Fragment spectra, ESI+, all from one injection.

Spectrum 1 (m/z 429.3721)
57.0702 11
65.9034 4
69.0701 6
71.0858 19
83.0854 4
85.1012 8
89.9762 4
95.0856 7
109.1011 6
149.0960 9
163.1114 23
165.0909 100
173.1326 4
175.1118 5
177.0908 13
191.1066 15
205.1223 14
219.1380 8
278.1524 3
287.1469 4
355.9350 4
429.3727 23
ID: The ion is C29H49O2+. Class: Prenol lipids. Retention 9.7 min.
Annotated peaks: m/z 57.0702 C4H9+; m/z 69.0701 C5H9+; m/z 71.0858 C5H11+; m/z 85.1012 C6H13+; m/z 95.0856 C7H11+; m/z 109.1011 C8H13+; m/z 149.0960 C10H13O+; m/z 163.1114 C11H15O+; m/z 165.0909 C10H13O2+; m/z 175.1118 C12H15O+; m/z 177.0908 C11H13O2+; m/z 191.1066 C12H15O2+; m/z 205.1223 C13H17O2+; m/z 219.1380 C14H19O2+; m/z 429.3727 C29H49O2+ precursor
Candidates, with the chance of each: Cc1c(C)c2c(c(C)c1O)C=CC(C)(CCCC(C)CCCC(C)CCCC(C)C)O2 as [M+H]+ 0.12; Tocopherylquinone, CC1=C(C)C(=O)C(CCC(C)(O)CCCC(C)CCCC(C)CCCC(C)C)=C(C)C1=O as [M+H-H2O]+ 0.09; Cc1c(C)c2c(c(C)c1O)CCC(C)(CCCC(C)CCCC(C)CCCC(C)(C)O)O2 as [M+H-H2O]+ 0.04; 13-hydroxy-alpha-tocopherol, Cc1c(C)c2c(c(C)c1O)CCC(C)(CCCC(C)CCCC(C)CCCC(C)CO)O2 as [M+H-H2O]+ 0.03; not listed 0.72

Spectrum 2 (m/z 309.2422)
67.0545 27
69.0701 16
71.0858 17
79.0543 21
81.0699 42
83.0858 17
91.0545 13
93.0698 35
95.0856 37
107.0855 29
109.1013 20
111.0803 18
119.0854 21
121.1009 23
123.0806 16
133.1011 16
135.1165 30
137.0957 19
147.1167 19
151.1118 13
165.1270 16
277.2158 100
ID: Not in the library, but it fragments like FA 18:3;O offset by +14.0157 = +CH2. So [M+H]+ of C19H32O3. Likely change: one more CH2 (methylated form or homolog). The formula is firmer than the structure. Retention 9.5 min.
Annotated peaks: m/z 67.0545 C5H7+; m/z 69.0701 C5H9+; m/z 71.0858 C5H11+; m/z 79.0543 C6H7+; m/z 81.0699 C6H9+; m/z 83.0858 C6H11+; m/z 91.0545 C7H7+; m/z 93.0698 C7H9+; m/z 95.0856 C7H11+; m/z 107.0855 C8H11+; m/z 109.1013 C8H13+; m/z 111.0803 C7H11O+; m/z 119.0854 C9H11+; m/z 123.0806 C8H11O+; m/z 133.1011 C10H13+; m/z 137.0957 C9H13O+; m/z 147.1167 C11H15+; m/z 151.1118 C10H15O+; m/z 165.1270 C11H17O+; m/z 277.2158 C18H29O2+ loss of CH4O

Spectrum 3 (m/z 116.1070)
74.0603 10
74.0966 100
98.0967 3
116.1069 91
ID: The ion is C6H14NO+. Class: Carboxylic acids and derivatives. Retention 9.3 min.
Annotated peaks: m/z 74.0603 C3H8NO+ loss of C3H6; m/z 74.0966 C4H12N+ loss of C2H2O; m/z 116.1069 C6H14NO+ precursor

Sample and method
Source given for the study: environmental samples
Acquired on: Q Exactive
Method: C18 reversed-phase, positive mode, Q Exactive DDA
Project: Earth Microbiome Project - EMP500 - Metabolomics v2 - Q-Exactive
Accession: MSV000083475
